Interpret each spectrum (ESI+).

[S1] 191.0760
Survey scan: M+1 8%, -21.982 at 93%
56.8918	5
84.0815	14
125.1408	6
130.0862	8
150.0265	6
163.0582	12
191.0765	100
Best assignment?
Not annotated. RT = 13.4 min Collision energy 35.

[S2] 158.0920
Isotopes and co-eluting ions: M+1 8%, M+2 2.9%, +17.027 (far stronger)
58.9561	1
70.0657	25	C4H8N+ (C2H4N2O2 lost)
72.0812	3	C4H10N+ (C2H2N2O2 lost)
76.0692	2
84.0811	3	C5H10N+ (CH2N2O2 lost)
95.0851	2
102.0913	3	C5H12NO+ (CN2O lost)
112.0870	32	C5H10N3+ (CH2O2 lost)
116.0707	11	C5H10NO2+ (CH2N2 lost)
141.0656	3	C6H9N2O2+ (NH3 lost)
158.0922	100	C6H12N3O2+ (precursor)
Identity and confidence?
Ion C6H12N3O2+, likely [M+H]+ of C6H11N3O2; structure open. Confidence 0.96. RT = 13.4 min Collision energy 35.
Ranked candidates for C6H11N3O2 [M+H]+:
  16% NC1=NCCCC(C(=O)O)N1
  84% something else

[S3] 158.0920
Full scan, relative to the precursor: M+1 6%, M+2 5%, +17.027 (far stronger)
70.0657	25	C4H8N+ (C2H4N2O2 lost)
72.0812	2	C4H10N+ (C2H2N2O2 lost)
85.0137	2
102.0915	3	C5H12NO+ (CN2O lost)
112.0755	5
112.0870	36	C5H10N3+ (CH2O2 lost)
116.0704	12	C5H10NO2+ (CH2N2 lost)
158.0922	100	C6H12N3O2+ (precursor)
Best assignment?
Composition C6H12N3O2+; not identified further. Likely class: Carboxylic acids and derivatives. Confidence 1.00. RT = 13.8 min Collision energy 35.

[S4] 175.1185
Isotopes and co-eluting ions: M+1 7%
60.0563	57
70.0657	100	C4H8N+
71.0496	1	C4H7O+
72.0813	6	C4H10N+
97.0765	1	C5H9N2+ (CH6N2O2 lost)
112.0871	9	C5H10N3+ (CH5NO2 lost)
114.1029	2	C5H12N3+ (CH3NO2 lost)
115.0868	3	C5H11N2O+ (CH4N2O lost)
116.0707	76	C5H10NO2+ (piece *CCCC(N)C(=O)O)
130.0974	30	C5H12N3O+ (CH3NO lost)
157.1084	4	C6H13N4O+ (H2O lost)
158.0922	23	C6H12N3O2+ (NH3 lost)
175.1188	74	C6H15N4O2+ (precursor)
Identity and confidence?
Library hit: Arginine; C6H14N4O2; [M+H]+; NC(N)=NCCCC(N)C(=O)O. RT = 13.9 min Collision energy 35.

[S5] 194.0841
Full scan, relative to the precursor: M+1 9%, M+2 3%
58.0660	4
71.0735	8
72.0814	100	C4H10N+
89.0056	3
123.0109	32	C3H7O3S+ (C4H9N lost)
135.0095	4
135.0446	4
141.0213	4
143.9460	3
147.0808	11
148.1123	5
164.0379	9	C5H10NO3S+ (C2H6 lost)
172.8206	3
194.0843	99	C7H16NO3S+ (precursor)
Best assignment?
Tentative composition C7H16NO3S+. Confidence 0.77. RT = 14.1 min Collision energy 35.

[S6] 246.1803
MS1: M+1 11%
58.0658	11	C3H8N+
60.0814	4	C3H10N+
82.0657	2
84.0811	4
98.0968	3
100.0759	100	C5H10NO+
117.1023	22	C5H13N2O+
118.0861	6	C5H12NO2+
127.0863	2
128.0704	3
169.0972	2
187.1073	2
228.1701	2
246.1807	69	C11H24N3O3+ (precursor)
Annotation?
Ion C11H24N3O3+, likely [M]+ of C11H24N3O3; structure open. Likely class: Carboxylic acids and derivatives. Confidence 0.71. RT = 14.2 min Collision energy 35.
Ranked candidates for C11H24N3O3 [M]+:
  22% C[N+](C)(C)CC(=O)NCCCCC(N)C(=O)O
  12% C[N+](C)(C)CC(=O)NC(CCCCN)C(=O)O (in silico)
  66% something else

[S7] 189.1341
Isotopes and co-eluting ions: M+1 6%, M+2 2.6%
60.0564	9
84.0812	54	C5H10N+
86.0971	6	C5H12N+
111.0921	3	C6H11N2+ (CH6N2O2 lost)
126.1027	15	C6H12N3+ (CH5NO2 lost)
130.0863	37	C6H12NO2+ (piece *CCCCC(N)C(=O)O)
144.1129	100	C6H14N3O+ (CH3NO lost)
172.1078	21	C7H14N3O2+ (NH3 lost)
189.1343	76	C7H17N4O2+ (precursor)
Annotation?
[M+H]+ of Homoarginine (C7H16N4O2); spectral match. NC(=N)NCCCCC(N)C(=O)O. RT = 14.3 min Collision energy 35.

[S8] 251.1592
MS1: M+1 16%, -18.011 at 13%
70.0657	18	C4H8N+
72.0813	100	C4H10N+
84.0814	5	C5H10N+
85.0289	4
89.1080	6	C4H13N2+
98.9846	4
114.0914	17	C6H12NO+
131.1179	6	C6H15N2O+
144.1018	4
144.9276	3
198.1122	44	C10H16NO3+ (2 H2O + NH3 lost)
215.1384	10	C10H19N2O3+ (2 H2O lost)
216.1229	21	C10H18NO4+ (H2O + NH3 lost)
234.1338	16	C10H20NO5+ (NH3 lost)
What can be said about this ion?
Ion C10H23N2O5+, likely [M+H]+ of C10H22N2O5; structure open. Confidence 0.98. RT = 14.4 min Collision energy 35.
Ranked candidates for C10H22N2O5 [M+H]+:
  5% NCCCCNCC(=O)C(O)C(O)C(O)CO (in silico)
  4% NCCCCNC1C(O)OC(CO)C(O)C1O (in silico)
  4% NCCCCNCC1(O)OC(CO)C(O)C1O (in silico)
  3% NCCCCNC(C=O)C(O)C(O)C(O)CO (in silico)
  84% something else

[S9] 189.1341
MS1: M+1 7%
60.0562	8
84.0812	52	C5H10N+
85.0651	2	C5H9O+
86.0968	8	C5H12N+
111.0917	2	C6H11N2+ (CH6N2O2 lost)
112.0757	2	C6H10NO+ (CH7N3O lost)
126.1025	14	C6H12N3+ (CH5NO2 lost)
127.0867	2	C6H11N2O+ (CH6N2O lost)
130.0861	36	C6H12NO2+ (piece *CCCCC(N)C(=O)O)
144.1129	100	C6H14N3O+ (CH3NO lost)
147.1124	2	C6H15N2O2+ (CH2N2 lost)
155.0813	2
172.1077	25	C7H14N3O2+ (NH3 lost)
189.1342	80	C7H17N4O2+ (precursor)
Which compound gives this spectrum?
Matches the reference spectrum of Homoarginine. Formula C7H16N4O2, ion [M+H]+, structure N=C(N)NCCCCC(N)C(=O)O. Stereochemistry is not determined. RT = 14.7 min Collision energy 35.

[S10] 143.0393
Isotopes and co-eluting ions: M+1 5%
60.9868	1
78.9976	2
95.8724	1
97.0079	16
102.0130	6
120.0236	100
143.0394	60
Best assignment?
Unassigned. RT = 16.2 min Collision energy 35.

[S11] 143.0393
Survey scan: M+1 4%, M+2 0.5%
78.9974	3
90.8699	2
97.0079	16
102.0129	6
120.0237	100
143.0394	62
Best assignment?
No annotation. RT = 17.0 min Collision energy 35.

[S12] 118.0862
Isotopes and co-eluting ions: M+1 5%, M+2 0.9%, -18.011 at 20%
58.0657	6	C3H8N+ (C2H4O2 lost)
59.0736	5
86.9565	1
96.0237	1
97.0081	1
98.0842	1
118.0863	100	C5H12NO2+ (precursor)
Identity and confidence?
Composition C5H12NO2+; not identified further. Confidence 1.00. RT = 17.2 min Collision energy 35.

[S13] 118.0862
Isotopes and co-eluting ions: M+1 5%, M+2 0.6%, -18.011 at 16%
50.9291	1
58.0658	6	C3H8N+ (C2H4O2 lost)
59.0736	4
96.0237	1
97.0075	1
103.9454	1
113.1258	1
118.0862	100	C5H12NO2+ (precursor)
Best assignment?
Composition C5H12NO2+; not identified further. Confidence 1.00. RT = 18.3 min Collision energy 35.

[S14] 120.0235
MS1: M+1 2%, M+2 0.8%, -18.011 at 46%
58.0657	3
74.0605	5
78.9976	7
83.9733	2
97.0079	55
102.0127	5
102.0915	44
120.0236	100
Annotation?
No confident match or formula. RT = 21.6 min Collision energy 35.

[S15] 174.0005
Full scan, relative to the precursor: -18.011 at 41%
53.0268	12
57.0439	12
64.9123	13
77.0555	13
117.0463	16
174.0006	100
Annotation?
Not annotated. RT = 21.9 min Collision energy 35.

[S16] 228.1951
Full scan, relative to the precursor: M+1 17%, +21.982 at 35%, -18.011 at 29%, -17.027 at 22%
67.0549	32	C5H7+
69.0705	20	C5H9+
81.0703	42	C6H9+
83.0860	40	C6H11+
88.0762	9	C4H10NO+
95.0859	100	C7H11+
97.1017	15	C7H13+
109.1013	62	C8H13+
119.0852	12	C9H11+
133.1016	10	C10H13+ (C3H13NO2 lost)
147.1166	12	C11H15+ (C2H11NO2 lost)
175.1490	19	C13H19+ (2 H2O + NH3 lost)
193.1590	10	C13H21O+ (H2O + NH3 lost)
210.1852	8	C13H24NO+ (H2O lost)
Annotation?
Composition C13H26NO2+; not identified further. Confidence 1.00. RT = 23.2 min Collision energy 35.

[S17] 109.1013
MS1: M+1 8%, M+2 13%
67.0547	100	C5H7+ (C3H6 lost)
81.0705	39	C6H9+ (C2H4 lost)
109.1012	85	C8H13+ (precursor)
Annotation?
Composition C8H13+; not identified further. Confidence 1.00. RT = 23.5 min Collision energy 35.

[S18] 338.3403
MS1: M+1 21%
57.0704	39	C4H9+
69.0704	87	C5H9+
71.0861	63	C5H11+
83.0860	96	C6H11+
95.0854	47	C7H11+
97.1016	100	C7H13+
100.0762	48	C5H10NO+
109.1016	36	C8H13+
111.1169	35	C8H15+
135.1173	41	C10H15+
What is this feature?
C22H43NO, [M+H]+: FA 22:1 amide or an isomer (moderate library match). RT = 23.6 min Collision energy 35.

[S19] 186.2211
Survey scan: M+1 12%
57.0706	87	C4H9+
64.0794	33
71.0860	100	C5H11+
78.1031	33
186.2217	72	C12H28N+ (precursor)
Annotation?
Composition C12H28N+; not identified further. Confidence 0.99. RT = 26.5 min Collision energy 35.

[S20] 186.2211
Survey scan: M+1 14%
57.0706	81	C4H9+
64.9783	42
71.0862	100	C5H11+
85.1017	55	C6H13+
128.9538	62
166.8671	49
177.8502	60
186.2221	72	C12H28N+ (precursor)
Identity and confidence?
Composition C12H28N+; not identified further. Likely class: Organonitrogen compounds. Confidence 0.99. RT = 26.9 min Collision energy 35.

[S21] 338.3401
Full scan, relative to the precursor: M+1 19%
57.0707	44	C4H9+
69.0706	100	C5H9+
71.0862	63	C5H11+
81.0704	46	C6H9+
83.0862	83	C6H11+
85.1017	42	C6H13+
95.0860	54	C7H11+
97.1016	100	C7H13+
109.1012	41	C8H13+
132.9795	36
240.0711	47
301.9278	50
Annotation?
Composition C22H44NO+; not identified further. Likely class: Fatty Acyls. Confidence 1.00. RT = 27.3 min Collision energy 35.

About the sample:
Species: Mus musculus
Acquired on: Thermo Q Exactive Orbitrap
Genotype: Akita (diabetic dam)
Method: HILIC, polarity switching, 13C-glucose tracing
Material: placenta
Sample: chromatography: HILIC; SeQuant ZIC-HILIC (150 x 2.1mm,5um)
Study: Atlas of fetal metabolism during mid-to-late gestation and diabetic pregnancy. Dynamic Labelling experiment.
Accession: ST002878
